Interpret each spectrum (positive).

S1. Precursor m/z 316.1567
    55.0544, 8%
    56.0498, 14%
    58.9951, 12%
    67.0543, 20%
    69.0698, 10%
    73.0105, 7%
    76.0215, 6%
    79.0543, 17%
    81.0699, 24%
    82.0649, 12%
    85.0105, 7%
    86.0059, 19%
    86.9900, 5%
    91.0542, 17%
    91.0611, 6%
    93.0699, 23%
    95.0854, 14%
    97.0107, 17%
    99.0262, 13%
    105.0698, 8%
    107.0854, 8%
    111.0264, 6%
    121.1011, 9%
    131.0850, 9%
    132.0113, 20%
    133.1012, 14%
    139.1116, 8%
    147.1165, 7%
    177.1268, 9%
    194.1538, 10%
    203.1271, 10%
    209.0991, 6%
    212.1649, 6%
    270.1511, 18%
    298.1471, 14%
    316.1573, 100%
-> C15H26NO4S+; most likely C15H25NO4S as [M+H]+. No structure assigned. Estimated probability 0.76. Eluted at 5.0 min.
Peak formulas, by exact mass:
m/z 55.0544 C4H7+
m/z 56.0498 C3H6N+
m/z 58.9951 C2H3S+
m/z 67.0543 C5H7+
m/z 69.0698 C5H9+
m/z 73.0105 C3H5S+
m/z 76.0215 C2H6NS+
m/z 79.0543 C6H7+
m/z 81.0699 C6H9+
m/z 82.0649 C5H8N+
m/z 85.0105 C4H5S+
m/z 86.0059 C3H4NS+
m/z 86.9900 C3H3OS+
m/z 91.0542 C7H7+
m/z 93.0699 C7H9+
m/z 95.0854 C7H11+
m/z 97.0107 C5H5S+
m/z 99.0262 C5H7S+
m/z 105.0698 C8H9+
m/z 107.0854 C8H11+
m/z 111.0264 C6H7S+
m/z 121.1011 C9H13+ (C6H13NO4S lost)
m/z 131.0850 C10H11+ (C5H15NO4S lost)
m/z 132.0113 C4H6NO2S+ (C11H20O2 lost)
m/z 133.1012 C10H13+ (C5H13NO4S lost)
m/z 139.1116 C9H15O+ (C6H11NO3S lost)
m/z 147.1165 C11H15+ (C4H11NO4S lost)
m/z 177.1268 C12H17O+ (C3H9NO3S lost)
m/z 194.1538 C12H20NO+ (C3H6O3S lost)
m/z 203.1271 C10H19O4+ (C5H7NS lost)
m/z 209.0991 C12H17OS+ (C3H9NO3 lost)
m/z 212.1649 C12H22NO2+ (C3H4O2S lost)
m/z 270.1511 C14H24NO2S+ (CH2O2 lost)
m/z 298.1471 C15H24NO3S+ (H2O lost)
m/z 316.1573 C15H26NO4S+ (precursor)
Structure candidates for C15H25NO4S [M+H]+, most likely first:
O=C(O)CCCCCCC=CCCC1NC(C(=O)O)CS1 (in silico), p=11%
none of these, p=89%

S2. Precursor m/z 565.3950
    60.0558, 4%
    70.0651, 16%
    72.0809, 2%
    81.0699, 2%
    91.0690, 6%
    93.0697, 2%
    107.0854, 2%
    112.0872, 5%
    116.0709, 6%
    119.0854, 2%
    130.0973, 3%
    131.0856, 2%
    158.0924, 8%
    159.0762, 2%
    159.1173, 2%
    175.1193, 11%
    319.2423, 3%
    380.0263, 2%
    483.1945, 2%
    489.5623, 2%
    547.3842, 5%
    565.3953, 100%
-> Tentative: Arg-CA (C30H52N4O6, [M+H]+), C12CC(O)C3(C)C(C(C)CCC(=O)NC(CCCN=C(N)N)C(=O)O)CCC3C1C(O)CC1CC(O)CCC12C, or a close isomer. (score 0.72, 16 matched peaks). Eluted at 5.1 min.
Peak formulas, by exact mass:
m/z 70.0651 C4H8N+
m/z 72.0809 C4H10N+
m/z 81.0699 C6H9+
m/z 93.0697 C7H9+
m/z 107.0854 C8H11+
m/z 112.0872 C5H10N3+
m/z 116.0709 C5H10NO2+
m/z 119.0854 C9H11+
m/z 130.0973 C5H12N3O+
m/z 131.0856 C10H11+
m/z 158.0924 C6H12N3O2+
m/z 159.1173 C12H15+
m/z 175.1193 C6H15N4O2+
m/z 547.3842 C30H51N4O5+ (H2O lost)
m/z 565.3953 C30H53N4O6+ (precursor)

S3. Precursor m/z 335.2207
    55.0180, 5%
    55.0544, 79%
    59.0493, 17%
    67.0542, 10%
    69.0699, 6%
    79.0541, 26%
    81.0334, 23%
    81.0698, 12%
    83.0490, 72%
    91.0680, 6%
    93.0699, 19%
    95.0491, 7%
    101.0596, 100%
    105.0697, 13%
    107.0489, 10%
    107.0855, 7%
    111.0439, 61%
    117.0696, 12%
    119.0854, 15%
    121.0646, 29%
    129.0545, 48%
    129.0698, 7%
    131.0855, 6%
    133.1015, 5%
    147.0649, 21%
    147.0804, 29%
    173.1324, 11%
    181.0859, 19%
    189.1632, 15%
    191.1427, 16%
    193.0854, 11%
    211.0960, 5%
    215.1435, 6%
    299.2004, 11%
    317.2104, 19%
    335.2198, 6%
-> The ion is C20H31O4+. Estimated probability 1.00. Eluted at 5.1 min.
Peak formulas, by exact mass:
m/z 55.0180 C3H3O+
m/z 55.0544 C4H7+
m/z 59.0493 C3H7O+
m/z 67.0542 C5H7+
m/z 69.0699 C5H9+
m/z 79.0541 C6H7+
m/z 81.0334 C5H5O+
m/z 81.0698 C6H9+
m/z 83.0490 C5H7O+
m/z 93.0699 C7H9+
m/z 95.0491 C6H7O+
m/z 101.0596 C5H9O2+
m/z 105.0697 C8H9+
m/z 107.0489 C7H7O+
m/z 107.0855 C8H11+
m/z 111.0439 C6H7O2+
m/z 117.0696 C9H9+
m/z 119.0854 C9H11+
m/z 121.0646 C8H9O+
m/z 129.0545 C6H9O3+
m/z 129.0698 C10H9+
m/z 131.0855 C10H11+
m/z 133.1015 C10H13+
m/z 147.0649 C6H11O4+ (C14H20 lost)
m/z 147.0804 C10H11O+ (C10H20O3 lost)
m/z 173.1324 C13H17+ (C7H14O4 lost)
m/z 181.0859 C10H13O3+ (C10H18O lost)
m/z 189.1632 C14H21+ (C6H10O4 lost)
m/z 191.1427 C13H19O+ (C7H12O3 lost)
m/z 193.0854 C11H13O3+ (C9H18O lost)
m/z 211.0960 C11H15O4+ (C9H16 lost)
m/z 215.1435 C15H19O+ (C5H12O3 lost)
m/z 299.2004 C20H27O2+ (2 H2O lost)
m/z 317.2104 C20H29O3+ (H2O lost)
m/z 335.2198 C20H31O4+ (precursor)

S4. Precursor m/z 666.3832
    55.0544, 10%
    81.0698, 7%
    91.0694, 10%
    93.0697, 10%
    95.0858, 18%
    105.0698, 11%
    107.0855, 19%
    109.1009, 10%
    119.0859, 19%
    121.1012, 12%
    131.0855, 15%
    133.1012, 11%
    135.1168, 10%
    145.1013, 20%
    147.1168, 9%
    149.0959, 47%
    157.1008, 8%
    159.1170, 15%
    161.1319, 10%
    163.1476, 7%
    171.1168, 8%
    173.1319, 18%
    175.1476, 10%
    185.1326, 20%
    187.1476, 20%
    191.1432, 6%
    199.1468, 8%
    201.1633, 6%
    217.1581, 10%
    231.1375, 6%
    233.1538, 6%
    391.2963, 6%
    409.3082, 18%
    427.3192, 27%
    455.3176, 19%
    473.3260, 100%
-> C35H56NO11+; most likely C35H52O11 as [M+NH4]+. No structure assigned. Estimated probability 0.96. Eluted at 5.2 min.
Peak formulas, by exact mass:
m/z 55.0544 C4H7+
m/z 81.0698 C6H9+
m/z 93.0697 C7H9+
m/z 95.0858 C7H11+
m/z 105.0698 C8H9+
m/z 107.0855 C8H11+
m/z 109.1009 C8H13+
m/z 119.0859 C9H11+
m/z 121.1012 C9H13+
m/z 131.0855 C10H11+
m/z 133.1012 C10H13+
m/z 135.1168 C10H15+
m/z 145.1013 C11H13+
m/z 147.1168 C11H15+
m/z 149.0959 C10H13O+
m/z 157.1008 C12H13+
m/z 159.1170 C12H15+
m/z 161.1319 C12H17+
m/z 163.1476 C12H19+
m/z 171.1168 C13H15+
m/z 173.1319 C13H17+
m/z 175.1476 C13H19+
m/z 185.1326 C14H17+
m/z 187.1476 C14H19+
m/z 191.1432 C13H19O+
m/z 201.1633 C15H21+
m/z 217.1581 C15H21O+
m/z 231.1375 C15H19O2+
m/z 233.1538 C15H21O2+
m/z 409.3082 C28H41O2+
m/z 427.3192 C28H43O3+
m/z 455.3176 C32H41NO+•
m/z 473.3260 C29H45O5+ (C6H11NO6 lost)

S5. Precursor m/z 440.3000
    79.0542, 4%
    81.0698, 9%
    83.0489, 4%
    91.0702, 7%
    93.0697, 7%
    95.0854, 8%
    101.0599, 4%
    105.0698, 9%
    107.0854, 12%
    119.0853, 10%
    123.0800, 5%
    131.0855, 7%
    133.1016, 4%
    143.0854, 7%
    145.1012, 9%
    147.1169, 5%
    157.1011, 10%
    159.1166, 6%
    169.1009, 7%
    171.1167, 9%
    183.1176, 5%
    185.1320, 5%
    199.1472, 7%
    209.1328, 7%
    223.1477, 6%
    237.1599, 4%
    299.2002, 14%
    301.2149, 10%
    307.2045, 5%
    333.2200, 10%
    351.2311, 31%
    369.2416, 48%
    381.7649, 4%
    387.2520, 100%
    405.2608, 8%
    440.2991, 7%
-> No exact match. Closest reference: 3-Dehydrocholic acid, CC(CCC(=O)O)C1CCC2C3C(O)CC4CC(=O)CCC4(C)C3CC(O)C12C ([M+NH4]+ 424.3057), shifted by +15.9949 (+O). That gives C24H38O6 ([M+NH4]+). Most simply an extra oxygen (hydroxylated or oxidized form), position undetermined. Treat the relationship as a lead only. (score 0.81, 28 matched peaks). Eluted at 5.2 min.
Peak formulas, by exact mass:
m/z 79.0542 C6H7+
m/z 81.0698 C6H9+
m/z 83.0489 C5H7O+
m/z 93.0697 C7H9+
m/z 95.0854 C7H11+
m/z 105.0698 C8H9+
m/z 107.0854 C8H11+
m/z 119.0853 C9H11+
m/z 123.0800 C8H11O+
m/z 131.0855 C10H11+
m/z 133.1016 C10H13+
m/z 143.0854 C11H11+
m/z 145.1012 C11H13+
m/z 147.1169 C11H15+
m/z 157.1011 C12H13+
m/z 159.1166 C12H15+
m/z 169.1009 C13H13+
m/z 171.1167 C13H15+
m/z 183.1176 C14H15+
m/z 185.1320 C14H17+
m/z 199.1472 C15H19+
m/z 351.2311 C24H31O2+ (H11NO4 lost)
m/z 369.2416 C24H33O3+ (H9NO3 lost)
m/z 387.2520 C24H35O4+ (2 H2O + NH3 lost)
m/z 440.2991 C24H42NO6+ (precursor)

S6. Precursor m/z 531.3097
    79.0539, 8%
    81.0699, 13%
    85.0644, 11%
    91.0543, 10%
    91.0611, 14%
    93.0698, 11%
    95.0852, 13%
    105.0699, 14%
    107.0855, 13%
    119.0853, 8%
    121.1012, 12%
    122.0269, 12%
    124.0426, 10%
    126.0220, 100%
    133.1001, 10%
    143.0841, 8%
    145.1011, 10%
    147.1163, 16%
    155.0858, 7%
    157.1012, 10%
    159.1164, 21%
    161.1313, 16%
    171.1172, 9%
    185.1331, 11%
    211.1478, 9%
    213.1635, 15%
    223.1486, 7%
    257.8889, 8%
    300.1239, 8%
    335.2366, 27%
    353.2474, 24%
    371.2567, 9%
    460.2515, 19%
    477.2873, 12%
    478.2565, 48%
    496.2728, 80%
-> C26H47N2O7S+; most likely C26H43NO7S as [M+NH4]+. No structure assigned. Class: Steroids and steroid derivatives. Estimated probability 0.93. Eluted at 5.2 min.
Peak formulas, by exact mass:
m/z 79.0539 C6H7+
m/z 81.0699 C6H9+
m/z 85.0644 C5H9O+
m/z 91.0543 C7H7+
m/z 93.0698 C7H9+
m/z 95.0852 C7H11+
m/z 105.0699 C8H9+
m/z 107.0855 C8H11+
m/z 119.0853 C9H11+
m/z 121.1012 C9H13+
m/z 122.0269 C3H8NO2S+
m/z 124.0426 C3H10NO2S+
m/z 126.0220 C2H8NO3S+
m/z 133.1001 C10H13+
m/z 145.1011 C11H13+
m/z 147.1163 C11H15+
m/z 155.0858 C12H11+
m/z 157.1012 C12H13+
m/z 159.1164 C12H15+
m/z 171.1172 C13H15+
m/z 185.1331 C14H17+
m/z 211.1478 C16H19+
m/z 213.1635 C16H21+
m/z 223.1486 C17H19+
m/z 371.2567 C24H35O3+ (C2H12N2O4S lost)
m/z 460.2515 C26H38NO4S+ (H9NO3 lost)
m/z 477.2873 C24H45O7S+ (C2H2N2 lost)
m/z 496.2728 C26H42NO6S+ (H2O + NH3 lost)
Structure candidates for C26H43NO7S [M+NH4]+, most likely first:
7-oxo-taurodeoxycholate, CC(CCC(=O)NCCS(=O)(=O)O)C1CCC2C3C(=O)CC4CC(O)CCC4(C)C3CC(O)C12C, p=17%
CC(CCC(=O)NCCS(=O)(=O)O)C1CCC2C3C(=O)C(O)C4CC(O)CCC4(C)C3CCC12C (in silico), p=9%
none of these, p=74%

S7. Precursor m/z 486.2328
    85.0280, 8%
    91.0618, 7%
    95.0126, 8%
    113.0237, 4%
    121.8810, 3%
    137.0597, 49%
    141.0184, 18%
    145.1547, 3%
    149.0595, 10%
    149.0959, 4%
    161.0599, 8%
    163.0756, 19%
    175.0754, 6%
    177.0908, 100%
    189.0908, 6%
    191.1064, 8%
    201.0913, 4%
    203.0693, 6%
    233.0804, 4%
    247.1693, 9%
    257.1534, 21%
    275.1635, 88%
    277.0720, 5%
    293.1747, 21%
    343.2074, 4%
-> C23H36NO10+; most likely C23H32O10 as [M+NH4]+. No structure assigned. Estimated probability 0.97. Eluted at 5.3 min.
Peak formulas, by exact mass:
m/z 85.0280 C4H5O2+
m/z 95.0126 C5H3O2+
m/z 113.0237 C5H5O3+
m/z 137.0597 C8H9O2+
m/z 141.0184 C6H5O4+
m/z 149.0595 C9H9O2+
m/z 149.0959 C10H13O+
m/z 161.0599 C10H9O2+
m/z 163.0756 C10H11O2+
m/z 175.0754 C11H11O2+
m/z 177.0908 C11H13O2+
m/z 189.0908 C12H13O2+
m/z 191.1064 C12H15O2+
m/z 201.0913 C13H13O2+
m/z 203.0693 C12H11O3+
m/z 247.1693 C16H23O2+
m/z 257.1534 C17H21O2+
m/z 275.1635 C17H23O3+
m/z 293.1747 C17H25O4+ (C6H11NO6 lost)

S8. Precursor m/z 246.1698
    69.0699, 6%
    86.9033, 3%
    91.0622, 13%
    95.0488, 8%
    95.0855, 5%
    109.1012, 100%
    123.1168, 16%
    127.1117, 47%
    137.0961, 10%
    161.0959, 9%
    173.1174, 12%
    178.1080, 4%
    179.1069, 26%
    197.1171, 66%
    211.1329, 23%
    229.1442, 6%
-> The ion is C12H24NO4+. Estimated probability 1.00. Eluted at 5.3 min.
Peak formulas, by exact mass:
m/z 69.0699 C5H9+ (C7H15NO4 lost)
m/z 95.0488 C6H7O+ (C6H17NO3 lost)
m/z 95.0855 C7H11+ (C5H13NO4 lost)
m/z 109.1012 C8H13+ (C4H11NO4 lost)
m/z 123.1168 C9H15+ (C3H9NO4 lost)
m/z 127.1117 C8H15O+ (C4H9NO3 lost)
m/z 137.0961 C9H13O+ (C3H11NO3 lost)
m/z 161.0959 C11H13O+ (CH11NO3 lost)
m/z 173.1174 C9H17O3+ (C3H7NO lost)
m/z 178.1080 C7H16NO4+ (C5H8 lost)
m/z 179.1069 C11H15O2+ (CH9NO2 lost)
m/z 197.1171 C11H17O3+ (CH7NO lost)
m/z 211.1329 C12H19O3+ (H2O + NH3 lost)

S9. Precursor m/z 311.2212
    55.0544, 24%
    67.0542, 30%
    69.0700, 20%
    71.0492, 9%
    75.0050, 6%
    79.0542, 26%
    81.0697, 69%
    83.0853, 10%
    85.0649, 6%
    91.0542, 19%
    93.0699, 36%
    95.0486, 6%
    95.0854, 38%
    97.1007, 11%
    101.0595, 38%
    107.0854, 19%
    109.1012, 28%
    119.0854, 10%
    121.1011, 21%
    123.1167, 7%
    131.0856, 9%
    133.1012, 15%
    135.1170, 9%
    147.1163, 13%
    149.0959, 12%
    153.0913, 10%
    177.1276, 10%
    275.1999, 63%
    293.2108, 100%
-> The ion is C18H31O4+. Estimated probability 1.00. Eluted at 5.4 min.
Peak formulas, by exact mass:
m/z 55.0544 C4H7+
m/z 67.0542 C5H7+
m/z 69.0700 C5H9+
m/z 71.0492 C4H7O+
m/z 79.0542 C6H7+
m/z 81.0697 C6H9+
m/z 83.0853 C6H11+
m/z 85.0649 C5H9O+
m/z 91.0542 C7H7+
m/z 93.0699 C7H9+
m/z 95.0486 C6H7O+
m/z 95.0854 C7H11+
m/z 97.1007 C7H13+
m/z 101.0595 C5H9O2+
m/z 107.0854 C8H11+
m/z 109.1012 C8H13+
m/z 119.0854 C9H11+ (C9H20O4 lost)
m/z 121.1011 C9H13+ (C9H18O4 lost)
m/z 123.1167 C9H15+ (C9H16O4 lost)
m/z 131.0856 C10H11+ (C8H20O4 lost)
m/z 133.1012 C10H13+ (C8H18O4 lost)
m/z 135.1170 C10H15+ (C8H16O4 lost)
m/z 147.1163 C11H15+ (C7H16O4 lost)
m/z 149.0959 C10H13O+ (C8H18O3 lost)
m/z 153.0913 C9H13O2+ (C9H18O2 lost)
m/z 177.1276 C12H17O+ (C6H14O3 lost)
m/z 275.1999 C18H27O2+ (2 H2O lost)
m/z 293.2108 C18H29O3+ (H2O lost)

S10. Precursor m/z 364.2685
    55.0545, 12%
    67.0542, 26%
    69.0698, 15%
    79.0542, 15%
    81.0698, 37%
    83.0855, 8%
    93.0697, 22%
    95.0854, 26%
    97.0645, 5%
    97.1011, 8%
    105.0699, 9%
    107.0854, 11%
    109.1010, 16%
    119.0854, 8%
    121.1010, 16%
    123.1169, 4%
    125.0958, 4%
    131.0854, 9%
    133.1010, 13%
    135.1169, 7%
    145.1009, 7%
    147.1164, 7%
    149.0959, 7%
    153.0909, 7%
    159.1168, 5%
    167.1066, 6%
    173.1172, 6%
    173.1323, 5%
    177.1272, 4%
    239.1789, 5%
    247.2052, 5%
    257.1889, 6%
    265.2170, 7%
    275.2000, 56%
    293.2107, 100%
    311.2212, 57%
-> C18H38NO6+; most likely C18H34O6 as [M+NH4]+. No structure assigned. Estimated probability 1.00. Eluted at 5.4 min.
Peak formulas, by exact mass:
m/z 55.0545 C4H7+
m/z 67.0542 C5H7+
m/z 69.0698 C5H9+
m/z 79.0542 C6H7+
m/z 81.0698 C6H9+
m/z 83.0855 C6H11+
m/z 93.0697 C7H9+
m/z 95.0854 C7H11+
m/z 97.0645 C6H9O+
m/z 97.1011 C7H13+
m/z 105.0699 C8H9+
m/z 107.0854 C8H11+
m/z 109.1010 C8H13+
m/z 119.0854 C9H11+
m/z 121.1010 C9H13+
m/z 123.1169 C9H15+
m/z 125.0958 C8H13O+
m/z 131.0854 C10H11+
m/z 133.1010 C10H13+
m/z 135.1169 C10H15+
m/z 145.1009 C11H13+
m/z 147.1164 C11H15+
m/z 149.0959 C10H13O+
m/z 153.0909 C9H13O2+
m/z 159.1168 C12H15+
m/z 167.1066 C10H15O2+ (C8H23NO4 lost)
m/z 173.1172 C9H17O3+ (C9H21NO3 lost)
m/z 173.1323 C13H17+ (C5H21NO6 lost)
m/z 177.1272 C12H17O+ (C6H21NO5 lost)
m/z 247.2052 C17H27O+ (CH11NO5 lost)
m/z 265.2170 C17H29O2+ (CH9NO4 lost)
m/z 275.2000 C18H27O2+ (H11NO4 lost)
m/z 293.2107 C18H29O3+ (H9NO3 lost)
m/z 311.2212 C18H31O4+ (2 H2O + NH3 lost)
Structure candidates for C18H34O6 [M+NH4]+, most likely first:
Phloionic acid, O=C(O)CCCCCCCC(O)C(O)CCCCCCCC(=O)O, p=46%
none of these, p=54%

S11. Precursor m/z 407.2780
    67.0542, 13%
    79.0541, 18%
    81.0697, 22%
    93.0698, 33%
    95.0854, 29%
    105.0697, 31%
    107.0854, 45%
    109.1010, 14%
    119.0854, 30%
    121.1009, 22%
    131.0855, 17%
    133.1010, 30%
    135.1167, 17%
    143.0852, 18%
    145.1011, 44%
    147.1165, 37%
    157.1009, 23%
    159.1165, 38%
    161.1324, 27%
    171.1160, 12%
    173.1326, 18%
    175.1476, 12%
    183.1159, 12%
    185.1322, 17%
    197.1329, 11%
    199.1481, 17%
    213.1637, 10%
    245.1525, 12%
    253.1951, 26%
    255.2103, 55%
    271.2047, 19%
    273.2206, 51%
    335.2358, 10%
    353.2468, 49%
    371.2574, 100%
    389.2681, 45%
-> The ion is C24H39O5+. Estimated probability 1.00. Eluted at 5.4 min.
Peak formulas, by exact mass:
m/z 67.0542 C5H7+
m/z 79.0541 C6H7+
m/z 81.0697 C6H9+
m/z 93.0698 C7H9+
m/z 95.0854 C7H11+
m/z 105.0697 C8H9+
m/z 107.0854 C8H11+
m/z 109.1010 C8H13+
m/z 119.0854 C9H11+
m/z 121.1009 C9H13+
m/z 131.0855 C10H11+
m/z 133.1010 C10H13+
m/z 135.1167 C10H15+
m/z 143.0852 C11H11+
m/z 145.1011 C11H13+
m/z 147.1165 C11H15+
m/z 157.1009 C12H13+
m/z 159.1165 C12H15+
m/z 161.1324 C12H17+
m/z 171.1160 C13H15+
m/z 173.1326 C13H17+
m/z 175.1476 C13H19+
m/z 183.1159 C14H15+
m/z 185.1322 C14H17+
m/z 197.1329 C15H17+
m/z 199.1481 C15H19+
m/z 213.1637 C16H21+ (C8H18O5 lost)
m/z 245.1525 C16H21O2+ (C8H18O3 lost)
m/z 255.2103 C19H27+ (C5H12O5 lost)
m/z 271.2047 C19H27O+ (C5H12O4 lost)
m/z 273.2206 C19H29O+ (C5H10O4 lost)
m/z 335.2358 C24H31O+ (H8O4 lost)
m/z 353.2468 C24H33O2+ (3 H2O lost)
m/z 371.2574 C24H35O3+ (2 H2O lost)
m/z 389.2681 C24H37O4+ (H2O lost)

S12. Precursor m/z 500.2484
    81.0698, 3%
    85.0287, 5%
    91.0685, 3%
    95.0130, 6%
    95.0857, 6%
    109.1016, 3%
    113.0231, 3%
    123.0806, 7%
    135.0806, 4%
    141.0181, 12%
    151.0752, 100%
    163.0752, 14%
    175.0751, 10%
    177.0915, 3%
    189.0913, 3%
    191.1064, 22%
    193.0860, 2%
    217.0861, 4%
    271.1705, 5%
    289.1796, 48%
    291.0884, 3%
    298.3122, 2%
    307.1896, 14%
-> C24H38NO10+; most likely C24H34O10 as [M+NH4]+. No structure assigned. Estimated probability 0.97. Eluted at 5.4 min.
Peak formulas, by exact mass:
m/z 85.0287 C4H5O2+
m/z 95.0130 C5H3O2+
m/z 95.0857 C7H11+
m/z 123.0806 C8H11O+
m/z 141.0181 C6H5O4+
m/z 151.0752 C9H11O2+
m/z 163.0752 C10H11O2+
m/z 175.0751 C11H11O2+
m/z 191.1064 C12H15O2+
m/z 217.0861 C13H13O3+
m/z 289.1796 C18H25O3+
m/z 307.1896 C18H27O4+ (C6H11NO6 lost)

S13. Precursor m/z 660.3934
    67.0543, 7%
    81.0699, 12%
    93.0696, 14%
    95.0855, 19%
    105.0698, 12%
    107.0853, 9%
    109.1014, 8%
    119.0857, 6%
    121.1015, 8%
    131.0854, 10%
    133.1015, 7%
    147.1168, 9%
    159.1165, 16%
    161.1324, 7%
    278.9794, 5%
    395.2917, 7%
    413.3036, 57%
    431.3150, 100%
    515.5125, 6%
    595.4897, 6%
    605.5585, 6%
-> C33H58NO12+; most likely C33H54O12 as [M+NH4]+. No structure assigned. Estimated probability 0.94. Eluted at 5.4 min.
Peak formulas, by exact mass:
m/z 67.0543 C5H7+
m/z 81.0699 C6H9+
m/z 93.0696 C7H9+
m/z 95.0855 C7H11+
m/z 105.0698 C8H9+
m/z 107.0853 C8H11+
m/z 109.1014 C8H13+
m/z 119.0857 C9H11+
m/z 121.1015 C9H13+
m/z 131.0854 C10H11+
m/z 133.1015 C10H13+
m/z 147.1168 C11H15+
m/z 159.1165 C12H15+
m/z 161.1324 C12H17+
m/z 431.3150 C27H43O4+

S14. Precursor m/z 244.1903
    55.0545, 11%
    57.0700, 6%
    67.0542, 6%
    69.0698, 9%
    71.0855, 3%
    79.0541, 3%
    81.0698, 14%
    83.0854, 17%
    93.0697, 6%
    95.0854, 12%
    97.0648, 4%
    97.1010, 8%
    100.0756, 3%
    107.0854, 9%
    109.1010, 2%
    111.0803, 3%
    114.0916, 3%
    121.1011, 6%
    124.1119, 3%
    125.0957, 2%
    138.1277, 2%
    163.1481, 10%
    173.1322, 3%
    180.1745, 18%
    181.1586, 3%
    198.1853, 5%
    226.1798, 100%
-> C13H26NO3+; most likely C13H25NO3 as [M+H]+. No structure assigned. Estimated probability 0.98. Eluted at 5.4 min.
Peak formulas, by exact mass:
m/z 55.0545 C4H7+ (C9H19NO3 lost)
m/z 57.0700 C4H9+ (C9H17NO3 lost)
m/z 67.0542 C5H7+ (C8H19NO3 lost)
m/z 69.0698 C5H9+ (C8H17NO3 lost)
m/z 81.0698 C6H9+ (C7H17NO3 lost)
m/z 83.0854 C6H11+ (C7H15NO3 lost)
m/z 93.0697 C7H9+ (C6H17NO3 lost)
m/z 95.0854 C7H11+ (C6H15NO3 lost)
m/z 97.1010 C7H13+ (C6H13NO3 lost)
m/z 107.0854 C8H11+ (C5H15NO3 lost)
m/z 121.1011 C9H13+ (C4H13NO3 lost)
m/z 163.1481 C12H19+ (CH7NO3 lost)
m/z 180.1745 C12H22N+ (CH2O2 + H2O lost)
m/z 198.1853 C12H24NO+ (CH2O2 lost)
m/z 226.1798 C13H24NO2+ (H2O lost)
Structure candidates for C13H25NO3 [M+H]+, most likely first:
13-amino-13-oxotridecanoic acid, NC(=O)CCCCCCCCCCCC(=O)O (in silico), p=21%
none of these, p=79%

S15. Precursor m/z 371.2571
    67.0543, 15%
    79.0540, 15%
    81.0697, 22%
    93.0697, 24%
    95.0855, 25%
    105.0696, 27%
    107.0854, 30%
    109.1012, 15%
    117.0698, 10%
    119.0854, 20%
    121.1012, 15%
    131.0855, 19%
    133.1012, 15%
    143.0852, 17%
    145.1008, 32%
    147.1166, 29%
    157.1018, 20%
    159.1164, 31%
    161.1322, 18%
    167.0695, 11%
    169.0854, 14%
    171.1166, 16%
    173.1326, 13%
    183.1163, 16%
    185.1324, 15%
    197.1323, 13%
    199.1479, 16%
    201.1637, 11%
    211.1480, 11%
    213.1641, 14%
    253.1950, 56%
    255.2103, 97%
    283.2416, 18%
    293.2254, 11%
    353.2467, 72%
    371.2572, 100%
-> The ion is C24H35O3+. Estimated probability 1.00. Eluted at 5.5 min.
Peak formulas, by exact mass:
m/z 67.0543 C5H7+
m/z 79.0540 C6H7+
m/z 81.0697 C6H9+
m/z 93.0697 C7H9+
m/z 95.0855 C7H11+
m/z 105.0696 C8H9+
m/z 107.0854 C8H11+
m/z 109.1012 C8H13+
m/z 117.0698 C9H9+
m/z 119.0854 C9H11+
m/z 121.1012 C9H13+
m/z 131.0855 C10H11+
m/z 133.1012 C10H13+
m/z 143.0852 C11H11+
m/z 145.1008 C11H13+
m/z 147.1166 C11H15+
m/z 157.1018 C12H13+
m/z 159.1164 C12H15+
m/z 161.1322 C12H17+
m/z 167.0695 C9H11O3+
m/z 169.0854 C9H13O3+
m/z 171.1166 C13H15+
m/z 173.1326 C13H17+ (C11H18O3 lost)
m/z 183.1163 C14H15+ (C10H20O3 lost)
m/z 185.1324 C14H17+ (C10H18O3 lost)
m/z 197.1323 C15H17+ (C9H18O3 lost)
m/z 199.1479 C15H19+ (C9H16O3 lost)
m/z 201.1637 C15H21+ (C9H14O3 lost)
m/z 211.1480 C16H19+ (C8H16O3 lost)
m/z 213.1641 C16H21+ (C8H14O3 lost)
m/z 253.1950 C19H25+ (C5H10O3 lost)
m/z 255.2103 C19H27+ (C5H8O3 lost)
m/z 283.2416 C21H31+ (C3H4O3 lost)
m/z 293.2254 C22H29+ (C2H6O3 lost)
m/z 353.2467 C24H33O2+ (H2O lost)
m/z 371.2572 C24H35O3+ (precursor)

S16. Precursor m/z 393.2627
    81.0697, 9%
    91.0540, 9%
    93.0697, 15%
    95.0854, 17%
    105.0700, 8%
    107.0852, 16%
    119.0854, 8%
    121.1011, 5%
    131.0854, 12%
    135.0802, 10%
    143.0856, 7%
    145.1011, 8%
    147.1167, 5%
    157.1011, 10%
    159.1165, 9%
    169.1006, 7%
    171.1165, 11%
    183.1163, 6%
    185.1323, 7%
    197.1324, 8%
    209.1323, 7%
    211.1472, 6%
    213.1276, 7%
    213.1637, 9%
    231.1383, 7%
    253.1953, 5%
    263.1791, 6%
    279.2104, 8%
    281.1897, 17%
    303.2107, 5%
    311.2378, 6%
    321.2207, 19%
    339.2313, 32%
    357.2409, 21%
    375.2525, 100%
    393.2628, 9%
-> Level 3: related to the [M+H]+ ion of Digitoxigenin, CC12CCC(O)CC1CCC1C2CCC2(C)C(C3=CC(=O)OC3)CCC12O, with +H2O (+18.0106 Da). Ion formula C23H37O5+. The scaffold is a hypothesis. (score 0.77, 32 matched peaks). Eluted at 5.5 min.
Peak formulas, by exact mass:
m/z 81.0697 C6H9+
m/z 91.0540 C7H7+
m/z 93.0697 C7H9+
m/z 95.0854 C7H11+
m/z 105.0700 C8H9+
m/z 107.0852 C8H11+
m/z 119.0854 C9H11+
m/z 121.1011 C9H13+
m/z 131.0854 C10H11+
m/z 135.0802 C9H11O+
m/z 143.0856 C11H11+
m/z 145.1011 C11H13+
m/z 147.1167 C11H15+
m/z 157.1011 C12H13+
m/z 159.1165 C12H15+
m/z 169.1006 C13H13+
m/z 171.1165 C13H15+
m/z 183.1163 C14H15+
m/z 185.1323 C14H17+
m/z 197.1324 C15H17+ (C8H20O5 lost)
m/z 213.1637 C16H21+ (C7H16O5 lost)
m/z 231.1383 C15H19O2+ (C8H18O3 lost)
m/z 279.2104 C21H27+ (C2H10O5 lost)
m/z 311.2378 C22H31O+ (CH6O4 lost)
m/z 321.2207 C23H29O+ (H8O4 lost)
m/z 339.2313 C23H31O2+ (3 H2O lost)
m/z 357.2409 C23H33O3+ (2 H2O lost)
m/z 375.2525 C23H35O4+ (H2O lost)
m/z 393.2628 C23H37O5+ (precursor)

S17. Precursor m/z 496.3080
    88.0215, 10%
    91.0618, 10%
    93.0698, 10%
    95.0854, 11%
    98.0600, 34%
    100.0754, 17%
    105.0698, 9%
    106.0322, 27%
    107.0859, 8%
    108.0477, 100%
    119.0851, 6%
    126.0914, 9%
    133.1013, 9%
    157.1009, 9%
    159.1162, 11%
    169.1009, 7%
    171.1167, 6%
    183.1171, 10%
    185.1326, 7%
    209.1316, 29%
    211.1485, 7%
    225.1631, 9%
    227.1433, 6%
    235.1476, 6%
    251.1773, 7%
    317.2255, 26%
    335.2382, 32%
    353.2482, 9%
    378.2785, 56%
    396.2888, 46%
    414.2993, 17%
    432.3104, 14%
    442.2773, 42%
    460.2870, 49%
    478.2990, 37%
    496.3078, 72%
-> The ion is C27H46NO5S+. Class: Steroids and steroid derivatives. Estimated probability 0.97. Eluted at 5.5 min.
Peak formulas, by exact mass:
m/z 88.0215 C3H6NS+
m/z 93.0698 C7H9+
m/z 95.0854 C7H11+
m/z 98.0600 C5H8NO+
m/z 100.0754 C5H10NO+
m/z 105.0698 C8H9+
m/z 106.0322 C3H8NOS+
m/z 107.0859 C8H11+
m/z 108.0477 C3H10NOS+
m/z 119.0851 C9H11+
m/z 126.0914 C7H12NO+
m/z 133.1013 C10H13+
m/z 157.1009 C12H13+
m/z 159.1162 C12H15+
m/z 169.1009 C13H13+
m/z 171.1167 C13H15+
m/z 183.1171 C14H15+
m/z 185.1326 C14H17+
m/z 209.1316 C16H17+
m/z 211.1485 C16H19+
m/z 225.1631 C17H21+
m/z 227.1433 C16H19O+
m/z 235.1476 C18H19+
m/z 317.2255 C24H29+ (C3H17NO5S lost)
m/z 353.2482 C24H33O2+ (C3H13NO3S lost)
m/z 378.2785 C26H36NO+ (CH10O4S lost)
m/z 396.2888 C26H38NO2+ (CH8O3S lost)
m/z 414.2993 C26H40NO3+ (CH6O2S lost)
m/z 432.3104 C26H42NO4+ (CH4OS lost)
m/z 442.2773 C27H40NO2S+ (3 H2O lost)
m/z 460.2870 C27H42NO3S+ (2 H2O lost)
m/z 478.2990 C27H44NO4S+ (H2O lost)
m/z 496.3078 C27H46NO5S+ (precursor)

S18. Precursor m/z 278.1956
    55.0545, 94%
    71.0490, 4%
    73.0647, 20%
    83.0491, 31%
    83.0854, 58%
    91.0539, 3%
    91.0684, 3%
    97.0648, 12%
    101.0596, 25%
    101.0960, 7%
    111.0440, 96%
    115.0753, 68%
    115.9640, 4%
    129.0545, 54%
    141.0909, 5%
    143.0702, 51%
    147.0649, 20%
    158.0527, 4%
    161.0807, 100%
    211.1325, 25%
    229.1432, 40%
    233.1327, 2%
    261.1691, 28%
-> C13H28NO5+; most likely C13H24O5 as [M+NH4]+. No structure assigned. Estimated probability 0.99. Eluted at 5.5 min.
Peak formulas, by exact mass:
m/z 55.0545 C4H7+
m/z 71.0490 C4H7O+
m/z 73.0647 C4H9O+
m/z 83.0491 C5H7O+ (C8H21NO4 lost)
m/z 83.0854 C6H11+ (C7H17NO5 lost)
m/z 97.0648 C6H9O+ (C7H19NO4 lost)
m/z 101.0596 C5H9O2+ (C8H19NO3 lost)
m/z 101.0960 C6H13O+ (C7H15NO4 lost)
m/z 111.0440 C6H7O2+ (C7H21NO3 lost)
m/z 115.0753 C6H11O2+ (C7H17NO3 lost)
m/z 129.0545 C6H9O3+ (C7H19NO2 lost)
m/z 141.0909 C8H13O2+ (C5H15NO3 lost)
m/z 143.0702 C7H11O3+ (C6H17NO2 lost)
m/z 147.0649 C6H11O4+ (C7H17NO lost)
m/z 161.0807 C7H13O4+ (C6H15NO lost)
m/z 211.1325 C12H19O3+ (CH9NO2 lost)
m/z 229.1432 C12H21O4+ (CH7NO lost)
m/z 261.1691 C13H25O5+ (NH3 lost)
Structure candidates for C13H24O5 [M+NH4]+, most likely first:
6-O-(6-hydroxyhexyl) 1-O-methyl hexanedioate, COC(=O)CCCCC(=O)OCCCCCCO, p=30%
O=C(O)CCCCCC(=O)OCCCCCCO (in silico), p=7%
none of these, p=63%

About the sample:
Sample origin: Mus musculus
Acquired on: Q Exactive
Extract: 70% methanol
Genotype: Baat knockout
Material: ileum
Data set: BAAT knockout mouse metabolome
